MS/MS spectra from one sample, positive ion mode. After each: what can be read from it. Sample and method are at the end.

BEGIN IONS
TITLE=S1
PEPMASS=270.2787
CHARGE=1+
57.070 100 C4H9+
58.067 52
170.103 24
145.102 24
68.050 24 C4H6N+
163.111 11
184.113 11
77.038 10
93.033 9
END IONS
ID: The ion is C17H36NO+. Confidence 0.91. It comes off at 666 s.
Possible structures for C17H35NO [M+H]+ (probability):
Capsi-amide, CC(=O)NCCCCCCCCCCCCC(C)C: 0.10
4-tridecylmorpholine, CCCCCCCCCCCCCN1CCOCC1: 0.05
something else: 0.85

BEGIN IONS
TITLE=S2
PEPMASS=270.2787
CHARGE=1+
57.070 100 C4H9+
58.065 34 C3H8N+
97.052 29
178.907 23
225.126 21
84.081 20 C5H10N+
84.960 18
243.090 18
129.068 8
END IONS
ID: The ion is C17H36NO+. Confidence 0.95. It comes off at 674 s.
Possible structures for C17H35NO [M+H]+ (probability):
3-tetradecyl-1,3-oxazolidine, CCCCCCCCCCCCCCN1CCOC1: 0.12
something else: 0.88

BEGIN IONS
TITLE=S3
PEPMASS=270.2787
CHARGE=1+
57.070 100 C4H9+
55.935 55
58.064 45 C3H8N+
84.081 43 C5H10N+
105.070 38
102.090 22
77.038 21
56.051 17
198.127 17
100.112 16 C6H14N+
141.067 11
113.030 9
56.059 5
END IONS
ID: The ion is C17H36NO+. Confidence 0.99. It comes off at 676 s.

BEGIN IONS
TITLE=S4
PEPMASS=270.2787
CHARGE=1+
84.081 100 C5H10N+
58.065 72 C3H8N+
72.082 46 C4H10N+
121.064 34
118.887 29
160.112 22
144.092 21
69.073 17
172.088 16
223.138 16
142.962 10
55.017 7 C3H3O+
53.038 6 C4H5+
128.063 6
END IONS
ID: The ion is C17H36NO+. Confidence 0.95. It comes off at 678 s.
Possible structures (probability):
dodecyl-[(E)-3-hydroxyprop-1-enyl]-dimethylazanium, CCCCCCCCCCCC[N+](C)(C)C=CCO as [M]+: 0.11
3-(4-nonylpiperidin-1-yl)propan-1-ol, CCCCCCCCCC1CCN(CCCO)CC1 as [M+H]+: 0.04
3-(3-nonylpiperidin-1-yl)propan-1-ol, CCCCCCCCCC1CCCN(CCCO)C1 as [M+H]+: 0.04
something else: 0.81

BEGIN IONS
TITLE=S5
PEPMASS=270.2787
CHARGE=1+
58.065 100 C3H8N+
71.084 36
56.048 31 C3H6N+
129.070 15
84.081 13 C5H10N+
157.101 12
72.082 12
57.072 8
END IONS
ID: The ion is C17H36NO+. Confidence 1.00. It comes off at 679 s.

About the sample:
Acquired on: 6545 Q-TOF LC/MS
Study design: Prefractions and HPLC fractions from four Tolypocladium fungal species were analysed by LC-MS and molecular networking to find peptaibols and related peptides such as tolypocladamide. The runs include methanol blanks and successive fractionation steps of T. inflatum.
Run type: blank
Data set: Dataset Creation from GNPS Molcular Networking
